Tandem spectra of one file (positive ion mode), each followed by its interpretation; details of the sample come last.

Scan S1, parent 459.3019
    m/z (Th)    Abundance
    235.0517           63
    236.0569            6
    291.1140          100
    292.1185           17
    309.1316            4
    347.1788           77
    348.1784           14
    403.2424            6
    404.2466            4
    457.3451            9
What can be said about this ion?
C28H44O3P+; most likely C28H43O3P as [M+H]+. No structure assigned. Class: Benzene and substituted derivatives. Confidence 0.91. Elutes at 565 s.
Peak assignments: m/z 347.1788 C20H28O3P+ | m/z 291.1140 C16H20O3P+ | m/z 235.0517 C12H12O3P+
Structure candidates for C28H43O3P [M+H]+, most likely first: bis(2,4-ditert-butylphenyl) hydrogen phosphite, CC(C)(C)c1ccc(OP(O)Oc2ccc(C(C)(C)C)cc2C(C)(C)C)c(C(C)(C)C)c1, p=49% | bis(3,5-ditert-butylphenyl) hydrogen phosphite, CC(C)(C)c1cc(OP(O)Oc2cc(C(C)(C)C)cc(C(C)(C)C)c2)cc(C(C)(C)C)c1, p=3% | bis(3,4-ditert-butylphenyl) hydrogen phosphite, CC(C)(C)c1ccc(OP(O)Oc2ccc(C(C)(C)C)c(C(C)(C)C)c2)cc1C(C)(C)C, p=3% | something else, p=45%

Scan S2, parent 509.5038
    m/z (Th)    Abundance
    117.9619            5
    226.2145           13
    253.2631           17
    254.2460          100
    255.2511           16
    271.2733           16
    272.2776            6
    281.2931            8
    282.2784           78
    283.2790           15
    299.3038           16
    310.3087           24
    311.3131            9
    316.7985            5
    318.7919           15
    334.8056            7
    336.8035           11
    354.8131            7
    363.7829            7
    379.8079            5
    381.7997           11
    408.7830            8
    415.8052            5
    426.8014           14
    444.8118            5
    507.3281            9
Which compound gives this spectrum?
C32H65N2O2+; most likely C32H64N2O2 as [M+H]+. No structure assigned. Class: Fatty Acyls. Confidence 0.92. Elutes at 637 s.
Peak assignments: m/z 310.3087 C20H40NO+ | m/z 299.3038 C18H39N2O+ | m/z 282.2784 C18H36NO+ | m/z 281.2931 C18H37N2+ | m/z 271.2733 C16H35N2O+ | m/z 254.2460 C16H32NO+ | m/z 253.2631 C16H33N2+ | m/z 226.2145 C14H28NO+
Structure candidates for C32H64N2O2 [M+H]+, most likely first: N-[2-(tetradecanoylamino)ethyl]hexadecanamide, CCCCCCCCCCCCCCCC(=O)NCCNC(=O)CCCCCCCCCCCCC, p=50% | something else, p=50%

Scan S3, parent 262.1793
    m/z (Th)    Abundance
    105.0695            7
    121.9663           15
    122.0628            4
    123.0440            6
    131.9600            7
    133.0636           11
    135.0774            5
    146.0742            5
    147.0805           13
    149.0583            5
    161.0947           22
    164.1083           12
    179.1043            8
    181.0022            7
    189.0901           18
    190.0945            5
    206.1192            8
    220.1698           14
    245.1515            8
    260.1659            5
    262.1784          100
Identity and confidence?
Ion formula C16H24NO2+; adduct and structure open. Confidence 0.99. Elutes at 729 s.
Peak assignments: m/z 262.1784 precursor | m/z 245.1515 C16H21O2+ | m/z 220.1698 C14H22NO+ | m/z 189.0901 C12H13O2+ | m/z 161.0947 C11H13O+ | m/z 149.0583 C9H9O2+ | m/z 147.0805 C10H11O+ | m/z 133.0636 C9H9O+ | m/z 123.0440 C7H7O2+ | m/z 105.0695 C8H9+

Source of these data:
MS platform: impact
This injection: method: C18 RP-UHPLC, Bruker Maxis Impact, positive mode LC-MS/MS; run type: blank
